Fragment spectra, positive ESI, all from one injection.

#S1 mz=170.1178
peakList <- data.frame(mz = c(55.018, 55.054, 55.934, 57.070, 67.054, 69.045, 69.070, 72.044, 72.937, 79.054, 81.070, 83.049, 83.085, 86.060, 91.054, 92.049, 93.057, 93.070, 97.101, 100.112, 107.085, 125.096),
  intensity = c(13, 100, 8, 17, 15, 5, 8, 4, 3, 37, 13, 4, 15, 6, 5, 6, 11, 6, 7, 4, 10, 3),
  assignment = c("C3H3O+ loss of C6H13NO", "C4H7+ loss of C5H9NO2", NA, NA, "C5H7+ loss of C4H9NO2", NA, "C5H9+ loss of C4H7NO2", "C3H6NO+ loss of C6H10O", NA, "C6H7+ loss of C3H9NO2", "C6H9+ loss of C3H7NO2", "C5H7O+ loss of C4H9NO", "C6H11+ loss of C3H5NO2", "C4H8NO+ loss of C5H8O", "C7H7+ loss of C2H9NO2", NA, NA, "C7H9+ loss of C2H7NO2", "C7H13+ loss of C2H3NO2", "C6H14N+ loss of C3H2O2", "C8H11+ loss of CH5NO2", "C8H13O+ loss of CH3NO"))
Result: Level 3: related to the [M+H-H2O]+ ion of Azelaic acid, O=C(O)CCCCCCCC(=O)O, with +HN -O (-0.9840 Da). That gives C9H16NO2+. Reads as O replaced by NH (such as acid to amide). The formula is firmer than the structure. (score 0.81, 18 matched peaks). RT 723 s.

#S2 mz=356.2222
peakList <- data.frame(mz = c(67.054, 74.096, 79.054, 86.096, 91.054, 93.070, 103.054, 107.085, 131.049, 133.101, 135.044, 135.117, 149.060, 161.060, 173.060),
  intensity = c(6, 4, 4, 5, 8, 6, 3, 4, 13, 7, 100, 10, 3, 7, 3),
  assignment = c("C5H7+", NA, "C6H7+", "C5H12N+", "C7H7+", "C7H9+", NA, NA, "C9H7O+", "C10H13+", "C8H7O2+", "C10H15+", NA, "C10H9O2+ loss of C12H21NO", NA))
Result: The ion is C22H30NO3+. Likely class: Benzodioxoles. Estimated probability 1.00. RT 731 s.

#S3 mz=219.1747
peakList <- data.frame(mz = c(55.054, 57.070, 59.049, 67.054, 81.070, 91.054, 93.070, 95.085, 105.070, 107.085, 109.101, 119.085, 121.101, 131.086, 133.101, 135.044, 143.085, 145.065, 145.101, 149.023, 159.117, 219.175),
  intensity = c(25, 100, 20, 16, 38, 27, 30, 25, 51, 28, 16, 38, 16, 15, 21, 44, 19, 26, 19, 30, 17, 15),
  assignment = c("C4H7+ loss of C11H16O", "C4H9+ loss of C11H14O", "C3H7O+ loss of C12H16", "C5H7+ loss of C10H16O", "C6H9+ loss of C9H14O", "C7H7+ loss of C8H16O", "C7H9+ loss of C8H14O", "C7H11+ loss of C8H12O", "C8H9+ loss of C7H14O", "C8H11+ loss of C7H12O", "C8H13+ loss of C7H10O", "C9H11+ loss of C6H12O", "C9H13+ loss of C6H10O", "C10H11+ loss of C5H12O", "C10H13+ loss of C5H10O", NA, NA, NA, "C11H13+ loss of C4H10O", NA, "C12H15+ loss of C3H8O", "precursor"))
Result: The ion is C15H23O+. Estimated probability 0.99. RT 741 s.

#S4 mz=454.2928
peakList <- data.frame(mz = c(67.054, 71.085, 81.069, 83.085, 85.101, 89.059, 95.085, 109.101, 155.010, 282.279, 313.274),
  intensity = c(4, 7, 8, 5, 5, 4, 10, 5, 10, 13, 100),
  assignment = c(NA, "C5H11+", "C6H9+", "C6H11+", "C6H13+", NA, "C7H11+", "C8H13+", "C3H8O5P+", "C18H36NO+ loss of C3H9O6P", "C19H37O3+ loss of C2H8NO4P"))
Result: [M+H]+ of LPE 16:0, C21H44NO7P (rule-based lipid annotation). The spectrum gives chain length, not branching or attachment site. RT 742 s.

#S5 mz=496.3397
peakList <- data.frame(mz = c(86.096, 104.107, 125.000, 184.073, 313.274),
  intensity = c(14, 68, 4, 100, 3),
  assignment = c("C5H12N+", "C5H14NO+", "C2H6O4P+", "C5H15NO4P+", NA))
Result: [M+H]+ of LPC 16:0, C24H50NO7P (rule-based lipid annotation). RT 744 s.

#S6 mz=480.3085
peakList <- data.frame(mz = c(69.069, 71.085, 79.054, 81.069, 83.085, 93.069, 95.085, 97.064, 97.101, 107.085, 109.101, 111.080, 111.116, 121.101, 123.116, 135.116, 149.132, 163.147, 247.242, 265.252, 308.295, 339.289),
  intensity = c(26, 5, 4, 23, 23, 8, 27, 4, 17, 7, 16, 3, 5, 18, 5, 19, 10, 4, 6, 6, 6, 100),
  assignment = c("C5H9+", "C5H11+", "C6H7+", "C6H9+", "C6H11+", "C7H9+", "C7H11+", NA, "C7H13+", "C8H11+", "C8H13+", NA, "C8H15+", "C9H13+", "C9H15+", "C10H15+", "C11H17+", "C12H19+", "C18H31+", "C18H33O+", "C20H38NO+ loss of C3H9O6P", "C21H39O3+ loss of C2H8NO4P"))
Result: Fragments are those of a lysophosphatidylethanolamine. Mass fits LPE 18:1, C23H46NO7P, as [M+H]+. Double-bond position and branching are not determined. RT 745 s.

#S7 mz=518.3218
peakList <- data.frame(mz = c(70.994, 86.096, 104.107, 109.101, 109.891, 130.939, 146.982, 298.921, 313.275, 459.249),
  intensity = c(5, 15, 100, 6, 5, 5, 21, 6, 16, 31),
  assignment = c(NA, "C5H12N+", "C5H14NO+", "C8H13+", NA, NA, "C2H5NaO4P+", NA, "C22H35N+•", "C21H41NaO7P+ loss of C3H9N"))
Result: Lipid LPC 16:0 (C24H50NO7P, [M+Na]+), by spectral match. Branching and the place of the chain on the backbone are not determined. Compound class: lysophosphatidylcholine. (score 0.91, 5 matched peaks). RT 745 s.

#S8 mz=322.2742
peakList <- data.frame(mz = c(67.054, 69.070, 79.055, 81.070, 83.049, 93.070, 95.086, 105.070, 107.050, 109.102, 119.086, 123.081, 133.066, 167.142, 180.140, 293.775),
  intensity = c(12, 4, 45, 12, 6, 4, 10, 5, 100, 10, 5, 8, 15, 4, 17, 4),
  assignment = c("C5H7+", NA, "C6H7+", "C6H9+", "C5H7O+", "C7H9+", "C7H11+", "C8H9+", "C7H7O+", "C8H13+", "C9H11+", "C8H11O+ loss of C12H25NO", NA, "C11H19O+ loss of C9H17NO", NA, NA))
Result: The ion is C20H36NO2+. Estimated probability 1.00. RT 746 s.

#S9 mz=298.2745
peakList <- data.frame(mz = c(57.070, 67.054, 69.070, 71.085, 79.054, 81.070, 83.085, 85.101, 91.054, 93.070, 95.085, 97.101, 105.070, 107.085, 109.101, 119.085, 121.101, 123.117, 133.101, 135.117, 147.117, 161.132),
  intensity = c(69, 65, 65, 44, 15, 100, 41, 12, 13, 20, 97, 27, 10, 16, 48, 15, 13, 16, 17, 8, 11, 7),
  assignment = c("C4H9+", "C5H7+", "C5H9+", "C5H11+", "C6H7+", "C6H9+", "C6H11+", "C6H13+", "C7H7+", "C7H9+", "C7H11+", "C7H13+", "C8H9+ loss of C10H27NO2", "C8H11+ loss of C10H25NO2", "C8H13+ loss of C10H23NO2", "C9H11+ loss of C9H25NO2", "C9H13+ loss of C9H23NO2", "C9H15+ loss of C9H21NO2", "C10H13+ loss of C8H23NO2", "C10H15+ loss of C8H21NO2", "C11H15+ loss of C7H21NO2", "C12H17+ loss of C6H19NO2"))
Result: The ion is C18H36NO2+. Estimated probability 1.00. RT 755 s.

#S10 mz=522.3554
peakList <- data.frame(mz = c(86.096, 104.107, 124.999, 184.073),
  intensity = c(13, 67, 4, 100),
  assignment = c("C5H12N+", "C5H14NO+", NA, "C5H15NO4P+"))
Result: lysophosphatidylcholine; LPC 18:1; C26H52NO7P; [M+H]+. RT 765 s.

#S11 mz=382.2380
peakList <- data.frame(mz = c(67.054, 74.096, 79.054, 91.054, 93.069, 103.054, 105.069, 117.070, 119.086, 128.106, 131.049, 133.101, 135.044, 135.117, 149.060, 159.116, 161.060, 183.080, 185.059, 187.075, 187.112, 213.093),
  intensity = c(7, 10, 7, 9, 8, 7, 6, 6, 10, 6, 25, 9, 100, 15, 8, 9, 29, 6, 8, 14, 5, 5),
  assignment = c("C5H7+", "C4H12N+", "C6H7+", "C7H7+", "C7H9+", "C8H7+", "C8H9+", "C9H9+", "C9H11+", "C7H14NO+", "C9H7O+", "C10H13+", "C8H7O2+", "C10H15+", "C9H9O2+", "C12H15+", "C10H9O2+", "C13H11O+ loss of C11H21NO2", "C12H9O2+ loss of C12H23NO", "C12H11O2+ loss of C12H21NO", "C13H15O+ loss of C11H17NO2", NA))
Result: The ion is C24H32NO3+. Likely class: Benzodioxoles. Estimated probability 1.00. RT 771 s.

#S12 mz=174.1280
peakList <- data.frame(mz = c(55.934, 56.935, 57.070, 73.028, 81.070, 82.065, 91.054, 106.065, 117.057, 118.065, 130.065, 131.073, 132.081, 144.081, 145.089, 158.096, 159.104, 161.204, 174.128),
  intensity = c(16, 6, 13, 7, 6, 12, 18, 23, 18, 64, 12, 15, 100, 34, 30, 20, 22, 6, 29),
  assignment = c(NA, NA, "C4H9+ loss of C8H7N", NA, "C6H9+ loss of C6H7N", "C5H8N+ loss of C7H8", "C7H7+ loss of C5H9N", "C7H8N+ loss of C5H8", "C8H7N+•", "C8H8N+ loss of C4H8", "C9H8N+ loss of C3H8", "C9H9N+•", "C9H10N+ loss of C3H6", "C10H10N+ loss of C2H6", "C10H11N+•", "C11H12N+ loss of CH4", "C11H13N+•", NA, "precursor"))
Result: C12H16N+; most likely C12H15N as [M+H]+. No structure assigned. Estimated probability 0.79. RT 774 s.
Possible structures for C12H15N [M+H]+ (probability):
- 0.45 2,2,4-Trimethyl-1,2-dihydroquinoline, CC1=CC(C)(C)Nc2ccccc21
- 0.06 2,2,3-trimethyl-1H-quinoline, CC1=Cc2ccccc2NC1(C)C
- 0.49 other

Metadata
Species: Piper
Instrument: Orbitrap ID-X
Preparation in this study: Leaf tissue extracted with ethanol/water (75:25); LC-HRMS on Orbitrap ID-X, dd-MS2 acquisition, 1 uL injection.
Material: leaf
Extract: ethanol/water 75:25
Method: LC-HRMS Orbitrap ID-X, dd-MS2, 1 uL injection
Data set: Piper Plants LC-HRMS Screening
